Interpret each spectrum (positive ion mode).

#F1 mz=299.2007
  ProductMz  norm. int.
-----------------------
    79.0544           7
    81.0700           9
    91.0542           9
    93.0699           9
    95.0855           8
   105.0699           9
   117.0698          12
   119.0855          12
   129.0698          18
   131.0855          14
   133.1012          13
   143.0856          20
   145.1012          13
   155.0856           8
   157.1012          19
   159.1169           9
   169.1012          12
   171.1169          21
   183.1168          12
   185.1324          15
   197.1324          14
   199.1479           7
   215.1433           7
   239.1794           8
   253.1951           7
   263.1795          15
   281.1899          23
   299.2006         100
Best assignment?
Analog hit: FA 20:5;O | [M+H-H2O]+ | delta -2.0157 | -H2. That gives C20H27O2+. The link is tentative. It comes off at 5.5 min.
Assigned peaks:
79.0544 C6H7+
81.0700 C6H9+
91.0542 C7H7+
93.0699 C7H9+
95.0855 C7H11+
105.0699 C8H9+
117.0698 C9H9+
119.0855 C9H11+
129.0698 C10H9+
131.0855 C10H11+
133.1012 C10H13+
143.0856 C11H11+
145.1012 C11H13+
155.0856 C12H11+
157.1012 C12H13+
159.1169 C12H15+
169.1012 C13H13+
171.1169 C13H15+
183.1168 C14H15+
185.1324 C14H17+
197.1324 C15H17+
199.1479 C15H19+
239.1794 C18H23+ loss of C2H4O2
263.1795 C20H23+ loss of 2 H2O
281.1899 C20H25O+ loss of H2O
299.2006 C20H27O2+ precursor

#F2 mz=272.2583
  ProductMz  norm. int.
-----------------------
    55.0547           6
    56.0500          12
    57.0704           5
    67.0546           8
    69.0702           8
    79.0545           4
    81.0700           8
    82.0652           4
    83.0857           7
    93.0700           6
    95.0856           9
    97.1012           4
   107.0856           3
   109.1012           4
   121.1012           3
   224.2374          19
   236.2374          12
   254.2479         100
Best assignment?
Level 3: related to SPB 17:1;O2, with -CH2 (-14.0157 Da). So [M+H]+ of C16H33NO2. Most simply one CH2 fewer (demethylated form or lower homolog), position undetermined. It comes off at 5.6 min.
Assigned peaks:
55.0547 C4H7+
56.0500 C3H6N+
57.0704 C4H9+
67.0546 C5H7+
69.0702 C5H9+
79.0545 C6H7+
81.0700 C6H9+
82.0652 C5H8N+
83.0857 C6H11+
93.0700 C7H9+
95.0856 C7H11+
97.1012 C7H13+
107.0856 C8H11+
109.1012 C8H13+
121.1012 C9H13+
224.2374 C15H30N+ loss of CH4O2
236.2374 C16H30N+ loss of 2 H2O
254.2479 C16H32NO+ loss of H2O

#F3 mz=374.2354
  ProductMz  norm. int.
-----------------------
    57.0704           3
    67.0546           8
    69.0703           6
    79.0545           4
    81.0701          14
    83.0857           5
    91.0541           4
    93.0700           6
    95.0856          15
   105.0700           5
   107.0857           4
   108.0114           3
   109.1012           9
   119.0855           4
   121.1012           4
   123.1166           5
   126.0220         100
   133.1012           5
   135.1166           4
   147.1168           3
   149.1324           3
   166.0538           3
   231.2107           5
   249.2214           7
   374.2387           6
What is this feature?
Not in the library, but it fragments like FA 18:2 amide of taurine offset by -14.0157 = -CH2. So [M+H]+ of C19H35NO4S. Suggests one CH2 fewer (demethylated form or lower homolog). The formula is firmer than the structure. It comes off at 5.6 min.
Assigned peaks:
57.0704 C4H9+
67.0546 C5H7+
69.0703 C5H9+
79.0545 C6H7+
81.0701 C6H9+
83.0857 C6H11+
91.0541 C7H7+
93.0700 C7H9+
95.0856 C7H11+
105.0700 C8H9+
107.0857 C8H11+
108.0114 C2H6NO2S+
109.1012 C8H13+
119.0855 C9H11+
121.1012 C9H13+
123.1166 C9H15+
126.0220 C2H8NO3S+
133.1012 C10H13+
135.1166 C10H15+
147.1168 C11H15+
149.1324 C11H17+
231.2107 C17H27+
249.2214 C17H29O+
374.2387 C19H36NO4S+ precursor

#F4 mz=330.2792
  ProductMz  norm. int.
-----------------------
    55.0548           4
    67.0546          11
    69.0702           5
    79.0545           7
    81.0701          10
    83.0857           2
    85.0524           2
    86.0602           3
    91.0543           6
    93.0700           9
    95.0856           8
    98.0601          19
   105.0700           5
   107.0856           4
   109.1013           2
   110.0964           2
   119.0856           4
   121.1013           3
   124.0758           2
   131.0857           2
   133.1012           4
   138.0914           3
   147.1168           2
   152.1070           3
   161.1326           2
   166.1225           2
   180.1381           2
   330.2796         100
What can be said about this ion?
Composition C22H36NO+; not identified further. It comes off at 5.6 min.
Assigned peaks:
55.0548 C4H7+
67.0546 C5H7+
69.0702 C5H9+
79.0545 C6H7+
81.0701 C6H9+
83.0857 C6H11+
86.0602 C4H8NO+
91.0543 C7H7+
93.0700 C7H9+
95.0856 C7H11+
98.0601 C5H8NO+
105.0700 C8H9+
107.0856 C8H11+
109.1013 C8H13+
110.0964 C7H12N+
119.0856 C9H11+
121.1013 C9H13+
124.0758 C7H10NO+
131.0857 C10H11+
133.1012 C10H13+
138.0914 C8H12NO+
147.1168 C11H15+
152.1070 C9H14NO+
161.1326 C12H17+
166.1225 C10H16NO+
180.1381 C11H18NO+
330.2796 C22H36NO+ precursor

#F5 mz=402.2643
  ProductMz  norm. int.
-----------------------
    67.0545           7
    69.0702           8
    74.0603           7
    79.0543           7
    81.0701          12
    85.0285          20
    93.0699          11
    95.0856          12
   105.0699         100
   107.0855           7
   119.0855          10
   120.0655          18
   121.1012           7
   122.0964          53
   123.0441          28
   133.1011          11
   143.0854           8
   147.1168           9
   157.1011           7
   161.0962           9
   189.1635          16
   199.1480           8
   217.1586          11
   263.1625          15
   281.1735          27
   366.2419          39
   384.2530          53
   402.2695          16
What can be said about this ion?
Formula only (level 4): C24H35NO4, [M+H]+. It comes off at 5.6 min.
Assigned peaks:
67.0545 C5H7+
69.0702 C5H9+
74.0603 C3H8NO+
79.0543 C6H7+
81.0701 C6H9+
85.0285 C4H5O2+
93.0699 C7H9+
95.0856 C7H11+
105.0699 C8H9+
107.0855 C8H11+
119.0855 C9H11+
120.0655 C4H10NO3+
121.1012 C9H13+
122.0964 C8H12N+
123.0441 C7H7O2+
133.1011 C10H13+
143.0854 C11H11+
147.1168 C11H15+
157.1011 C12H13+
161.0962 C11H13O+
189.1635 C14H21+
199.1480 C15H19+
217.1586 C15H21O+
366.2419 C24H32NO2+ loss of 2 H2O
384.2530 C24H34NO3+ loss of H2O

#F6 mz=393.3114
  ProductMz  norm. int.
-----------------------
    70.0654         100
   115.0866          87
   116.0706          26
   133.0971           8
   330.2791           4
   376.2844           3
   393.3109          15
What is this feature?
Ion C23H41N2O3+, likely [M+H]+ of C23H40N2O3; structure open. Likely class: Fatty Acyls. It comes off at 5.7 min.
Assigned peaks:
70.0654 C4H8N+
115.0866 C5H11N2O+
116.0706 C5H10NO2+
133.0971 C5H13N2O2+
393.3109 C23H41N2O3+ precursor

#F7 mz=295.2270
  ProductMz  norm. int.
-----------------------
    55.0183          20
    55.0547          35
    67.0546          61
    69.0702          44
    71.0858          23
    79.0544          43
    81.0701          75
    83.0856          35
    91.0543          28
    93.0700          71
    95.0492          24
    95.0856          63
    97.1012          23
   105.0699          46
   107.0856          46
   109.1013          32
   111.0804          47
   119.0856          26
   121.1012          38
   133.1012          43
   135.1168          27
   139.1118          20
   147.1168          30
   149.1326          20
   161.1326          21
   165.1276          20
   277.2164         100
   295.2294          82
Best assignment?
C18H30O3, seen as [M+H]+: FA 18:3;O. Only the carbons, unsaturation and extra oxygens of the chain are known. Class: fatty acid. It comes off at 5.7 min.
Assigned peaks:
55.0547 C4H7+
67.0546 C5H7+
69.0702 C5H9+
71.0858 C5H11+
79.0544 C6H7+
81.0701 C6H9+
83.0856 C6H11+
91.0543 C7H7+
93.0700 C7H9+
95.0492 C6H7O+
95.0856 C7H11+
97.1012 C7H13+
105.0699 C8H9+
107.0856 C8H11+
109.1013 C8H13+
111.0804 C7H11O+
119.0856 C9H11+
121.1012 C9H13+
133.1012 C10H13+
135.1168 C10H15+
147.1168 C11H15+
149.1326 C11H17+
161.1326 C12H17+
165.1276 C11H17O+
277.2164 C18H29O2+ loss of H2O
295.2294 C18H31O3+ precursor

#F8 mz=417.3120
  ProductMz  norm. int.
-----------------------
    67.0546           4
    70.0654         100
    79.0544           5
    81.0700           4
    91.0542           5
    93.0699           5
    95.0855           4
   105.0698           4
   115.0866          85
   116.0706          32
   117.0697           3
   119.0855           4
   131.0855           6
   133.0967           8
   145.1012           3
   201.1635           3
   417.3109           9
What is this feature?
Ion C25H41N2O3+, likely [M+H]+ of C25H40N2O3; structure open. Likely class: Carboxylic acids and derivatives. It comes off at 5.7 min.
Assigned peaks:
67.0546 C5H7+
70.0654 C4H8N+
79.0544 C6H7+
81.0700 C6H9+
91.0542 C7H7+
93.0699 C7H9+
115.0866 C5H11N2O+
116.0706 C5H10NO2+
119.0855 C9H11+
131.0855 C10H11+
133.0967 C5H13N2O2+
417.3109 C25H41N2O3+ precursor

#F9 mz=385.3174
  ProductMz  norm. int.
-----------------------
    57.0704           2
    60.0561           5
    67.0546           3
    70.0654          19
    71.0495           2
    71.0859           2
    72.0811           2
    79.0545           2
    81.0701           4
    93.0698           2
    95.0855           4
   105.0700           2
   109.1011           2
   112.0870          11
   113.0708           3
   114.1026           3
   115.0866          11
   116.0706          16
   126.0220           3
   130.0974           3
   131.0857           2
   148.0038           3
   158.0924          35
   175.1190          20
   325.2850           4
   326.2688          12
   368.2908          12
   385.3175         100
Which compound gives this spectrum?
Level 2: C14:0 N-Acyl Arginine | C20H40N4O3 | [M+H]+ | CCCCCCCCCCCCCC(=O)NC(CCCN=C(N)N)C(=O)O Chain isomers are possible. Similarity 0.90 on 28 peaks. It comes off at 5.7 min.
Assigned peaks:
57.0704 C4H9+
67.0546 C5H7+
70.0654 C4H8N+
71.0495 C4H7O+
71.0859 C5H11+
72.0811 C4H10N+
81.0701 C6H9+
95.0855 C7H11+
109.1011 C8H13+
112.0870 C5H10N3+
113.0708 C5H9N2O+
114.1026 C5H12N3+
115.0866 C5H11N2O+
116.0706 C5H10NO2+
130.0974 C5H12N3O+
158.0924 C6H12N3O2+
175.1190 C6H15N4O2+
325.2850 C19H37N2O2+ loss of CH4N2O
326.2688 C19H36NO3+ loss of CH5N3
368.2908 C20H38N3O3+ loss of NH3
385.3175 C20H41N4O3+ precursor

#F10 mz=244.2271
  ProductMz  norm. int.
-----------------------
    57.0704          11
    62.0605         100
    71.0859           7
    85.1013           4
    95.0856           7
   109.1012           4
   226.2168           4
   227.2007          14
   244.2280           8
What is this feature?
Level 2: N-lauroylethanolamine | C14H29NO2 | [M+H]+ | CCCCCCCCCCCC(=O)NCCO Chain isomers are possible. Belongs to Organonitrogen compounds. It comes off at 5.7 min.
Assigned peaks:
57.0704 C4H9+
62.0605 C2H8NO+
71.0859 C5H11+
95.0856 C7H11+
109.1012 C8H13+
226.2168 C14H28NO+ loss of H2O
227.2007 C14H27O2+ loss of NH3
244.2280 C14H30NO2+ precursor

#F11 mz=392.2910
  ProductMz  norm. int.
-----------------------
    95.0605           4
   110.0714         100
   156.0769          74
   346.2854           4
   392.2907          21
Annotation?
Ion C22H38N3O3+, likely [M+H]+ of C22H37N3O3; structure open. Likely class: Carboxylic acids and derivatives. It comes off at 5.7 min.
Assigned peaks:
110.0714 C5H8N3+
156.0769 C6H10N3O2+
392.2907 C22H38N3O3+ precursor

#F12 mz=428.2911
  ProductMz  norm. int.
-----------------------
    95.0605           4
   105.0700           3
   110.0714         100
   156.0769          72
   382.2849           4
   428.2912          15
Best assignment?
Ion C25H38N3O3+, likely [M+H]+ of C25H37N3O3; structure open. It comes off at 5.8 min.
Assigned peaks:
95.0605 C5H7N2+
110.0714 C5H8N3+
156.0769 C6H10N3O2+
382.2849 C24H36N3O+ loss of CH2O2
428.2912 C25H38N3O3+ precursor

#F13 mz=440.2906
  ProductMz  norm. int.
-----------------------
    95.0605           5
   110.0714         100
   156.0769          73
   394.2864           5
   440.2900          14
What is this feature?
Ion C26H38N3O3+, likely [M+H]+ of C26H37N3O3; structure open. Likely class: Carboxylic acids and derivatives. It comes off at 5.8 min.
Assigned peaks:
95.0605 C5H7N2+
110.0714 C5H8N3+
156.0769 C6H10N3O2+
394.2864 C25H36N3O+ loss of CH2O2
440.2900 C26H38N3O3+ precursor

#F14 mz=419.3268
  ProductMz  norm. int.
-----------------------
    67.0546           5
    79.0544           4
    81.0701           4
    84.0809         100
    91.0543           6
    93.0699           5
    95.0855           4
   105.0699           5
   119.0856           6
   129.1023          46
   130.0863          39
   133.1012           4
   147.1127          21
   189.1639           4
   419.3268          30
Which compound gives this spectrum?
Level 3: related to FA 20:4 amide of lysine, with -CH2 (-14.0157 Da). That gives C25H42N2O3 ([M+H]+). Suggests one CH2 fewer (demethylated form or lower homolog). It comes off at 5.8 min.
Assigned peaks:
67.0546 C5H7+
79.0544 C6H7+
81.0701 C6H9+
84.0809 C5H10N+
91.0543 C7H7+
93.0699 C7H9+
95.0855 C7H11+
105.0699 C8H9+
119.0856 C9H11+
129.1023 C6H13N2O+
130.0863 C6H12NO2+
133.1012 C10H13+
147.1127 C6H15N2O2+
189.1639 C14H21+
419.3268 C25H43N2O3+ precursor

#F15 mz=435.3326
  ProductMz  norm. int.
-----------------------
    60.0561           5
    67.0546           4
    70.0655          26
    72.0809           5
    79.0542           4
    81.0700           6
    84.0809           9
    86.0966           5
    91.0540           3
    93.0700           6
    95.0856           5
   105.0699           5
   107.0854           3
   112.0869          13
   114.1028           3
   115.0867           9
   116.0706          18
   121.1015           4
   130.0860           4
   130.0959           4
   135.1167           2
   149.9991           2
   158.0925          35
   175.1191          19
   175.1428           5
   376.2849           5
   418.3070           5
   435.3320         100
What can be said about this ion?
Ion C24H43N4O3+, likely [M+H]+ of C24H42N4O3; structure open. Likely class: Carboxylic acids and derivatives. It comes off at 5.8 min.
Assigned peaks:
67.0546 C5H7+
70.0655 C4H8N+
72.0809 C4H10N+
79.0542 C6H7+
81.0700 C6H9+
84.0809 C5H10N+
86.0966 C5H12N+
91.0540 C7H7+
93.0700 C7H9+
95.0856 C7H11+
105.0699 C8H9+
107.0854 C8H11+
112.0869 C5H10N3+
114.1028 C5H12N3+
115.0867 C5H11N2O+
116.0706 C5H10NO2+
121.1015 C9H13+
130.0860 C6H12NO2+
135.1167 C10H15+
158.0925 C6H12N3O2+
175.1191 C6H15N4O2+
376.2849 C23H38NO3+ loss of CH5N3
418.3070 C24H40N3O3+ loss of NH3
435.3320 C24H43N4O3+ precursor

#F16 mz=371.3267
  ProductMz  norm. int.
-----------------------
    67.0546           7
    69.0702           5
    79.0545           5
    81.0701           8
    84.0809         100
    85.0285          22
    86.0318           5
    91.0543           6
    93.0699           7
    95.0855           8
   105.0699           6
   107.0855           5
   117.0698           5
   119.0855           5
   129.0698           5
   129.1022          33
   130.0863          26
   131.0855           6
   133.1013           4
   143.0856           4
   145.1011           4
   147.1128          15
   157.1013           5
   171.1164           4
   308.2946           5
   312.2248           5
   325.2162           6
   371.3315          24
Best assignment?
Level 3: related to the [M+H]+ ion of Lys-C13:0, CCCCCCCCCCCCC(=O)NC(CCCCN)C(=O)O, with +C2H4 (+28.0313 Da). Formula C21H42N2O3, [M+H]+. Suggests C2H4 more (chain two carbons longer, or two methyls). The scaffold is a hypothesis. It comes off at 5.9 min.
Assigned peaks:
67.0546 C5H7+
69.0702 C5H9+
79.0545 C6H7+
81.0701 C6H9+
84.0809 C5H10N+
85.0285 C4H5O2+
91.0543 C7H7+
93.0699 C7H9+
95.0855 C7H11+
105.0699 C8H9+
107.0855 C8H11+
117.0698 C9H9+
119.0855 C9H11+
129.0698 C10H9+
129.1022 C6H13N2O+
130.0863 C6H12NO2+
131.0855 C10H11+
133.1013 C10H13+
143.0856 C11H11+
145.1011 C11H13+
147.1128 C6H15N2O2+
157.1013 C12H13+
171.1164 C13H15+
308.2946 C20H38NO+ loss of CH5NO2

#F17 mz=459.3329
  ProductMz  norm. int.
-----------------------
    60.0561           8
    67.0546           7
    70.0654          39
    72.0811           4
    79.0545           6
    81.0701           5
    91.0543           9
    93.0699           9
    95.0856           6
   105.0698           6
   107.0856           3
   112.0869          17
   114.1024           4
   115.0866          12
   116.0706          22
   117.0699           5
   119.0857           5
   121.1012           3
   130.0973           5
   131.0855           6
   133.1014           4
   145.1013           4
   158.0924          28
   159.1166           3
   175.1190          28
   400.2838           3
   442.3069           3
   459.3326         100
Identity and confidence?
C26H42N4O3, seen as [M+H]+: FA 20:5 amide of arginine. (N-acyl amide). It comes off at 5.9 min.
Assigned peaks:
67.0546 C5H7+
70.0654 C4H8N+
72.0811 C4H10N+
79.0545 C6H7+
81.0701 C6H9+
91.0543 C7H7+
93.0699 C7H9+
95.0856 C7H11+
105.0698 C8H9+
107.0856 C8H11+
112.0869 C5H10N3+
114.1024 C5H12N3+
115.0866 C5H11N2O+
116.0706 C5H10NO2+
117.0699 C9H9+
119.0857 C9H11+
121.1012 C9H13+
130.0973 C5H12N3O+
131.0855 C10H11+
133.1014 C10H13+
145.1013 C11H13+
158.0924 C6H12N3O2+
159.1166 C12H15+
175.1190 C6H15N4O2+
459.3326 C26H43N4O3+ precursor

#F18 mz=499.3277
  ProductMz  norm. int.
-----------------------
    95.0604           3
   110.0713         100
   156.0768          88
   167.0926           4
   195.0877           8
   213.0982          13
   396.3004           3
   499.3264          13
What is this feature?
Ion C28H43N4O4+, likely [M+H]+ of C28H42N4O4; structure open. It comes off at 6.0 min.
Assigned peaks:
110.0713 C5H8N3+
156.0768 C6H10N3O2+
167.0926 C7H11N4O+
195.0877 C8H11N4O2+
213.0982 C8H13N4O3+
499.3264 C28H43N4O4+ precursor
Candidates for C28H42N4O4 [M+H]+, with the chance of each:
CCCCCC=CCC=CCC=CCC=CCCCC(=O)NCC(=O)NC(Cc1cnc[nH]1)C(=O)O (in silico): 20%
not listed: 80%

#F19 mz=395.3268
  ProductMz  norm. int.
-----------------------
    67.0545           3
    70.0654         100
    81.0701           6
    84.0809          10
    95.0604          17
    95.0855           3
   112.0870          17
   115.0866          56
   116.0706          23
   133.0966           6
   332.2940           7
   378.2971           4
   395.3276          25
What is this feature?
Ion C23H43N2O3+, likely [M+H]+ of C23H42N2O3; structure open. It comes off at 6.0 min.
Assigned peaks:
70.0654 C4H8N+
81.0701 C6H9+
84.0809 C5H10N+
95.0604 C5H7N2+
115.0866 C5H11N2O+
116.0706 C5H10NO2+
133.0966 C5H13N2O2+
332.2940 C22H38NO+ loss of CH5NO2
395.3276 C23H43N2O3+ precursor

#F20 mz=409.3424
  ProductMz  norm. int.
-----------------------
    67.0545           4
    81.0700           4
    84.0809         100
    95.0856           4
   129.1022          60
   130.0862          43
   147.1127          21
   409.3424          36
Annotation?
C24H44N2O3, seen as [M+H]+: FA 18:2 amide of lysine. It comes off at 6.0 min.
Assigned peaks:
67.0545 C5H7+
81.0700 C6H9+
84.0809 C5H10N+
95.0856 C7H11+
129.1022 C6H13N2O+
130.0862 C6H12NO2+
147.1127 C6H15N2O2+
409.3424 C24H45N2O3+ precursor

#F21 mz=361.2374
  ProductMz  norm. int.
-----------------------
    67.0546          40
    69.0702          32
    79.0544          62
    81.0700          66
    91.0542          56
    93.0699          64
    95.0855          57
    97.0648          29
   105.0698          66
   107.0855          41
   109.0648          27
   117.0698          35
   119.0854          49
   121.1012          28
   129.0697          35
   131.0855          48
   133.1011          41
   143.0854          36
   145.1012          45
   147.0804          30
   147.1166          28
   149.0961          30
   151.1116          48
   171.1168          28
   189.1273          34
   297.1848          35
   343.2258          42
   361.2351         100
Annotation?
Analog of 9-hydroxy-1,4a-dimethyl-7-propan-2-yl-2,3,4,9,10,10a-hexahydrophenanthrene-1-carboxylic acid (CC(C)c1ccc2c(c1)C(O)CC1C(C)(C(=O)O)CCCC21C); mass difference +44.0262, +C2H4O. Formula C22H32O4, [M+H]+. The scaffold is a hypothesis. It comes off at 6.0 min.
Assigned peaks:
67.0546 C5H7+
69.0702 C5H9+
79.0544 C6H7+
81.0700 C6H9+
91.0542 C7H7+
93.0699 C7H9+
95.0855 C7H11+
105.0698 C8H9+
107.0855 C8H11+
117.0698 C9H9+
119.0854 C9H11+
121.1012 C9H13+
129.0697 C10H9+
131.0855 C10H11+
133.1011 C10H13+
143.0854 C11H11+
145.1012 C11H13+
147.0804 C10H11O+
147.1166 C11H15+
149.0961 C10H13O+
151.1116 C10H15O+
171.1168 C13H15+
189.1273 C13H17O+
361.2351 C22H33O4+ precursor

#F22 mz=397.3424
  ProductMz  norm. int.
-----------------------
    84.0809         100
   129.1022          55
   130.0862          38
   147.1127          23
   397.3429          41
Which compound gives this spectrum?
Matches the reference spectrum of FA 17:1 amide of lysine: C23H44N2O3, ion [M+H]+. Belongs to N-acyl amide. It comes off at 6.1 min.
Assigned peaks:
84.0809 C5H10N+
129.1022 C6H13N2O+
130.0862 C6H12NO2+
147.1127 C6H15N2O2+
397.3429 C23H45N2O3+ precursor

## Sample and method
Source given for the study: environmental samples
Instrument: Q Exactive
This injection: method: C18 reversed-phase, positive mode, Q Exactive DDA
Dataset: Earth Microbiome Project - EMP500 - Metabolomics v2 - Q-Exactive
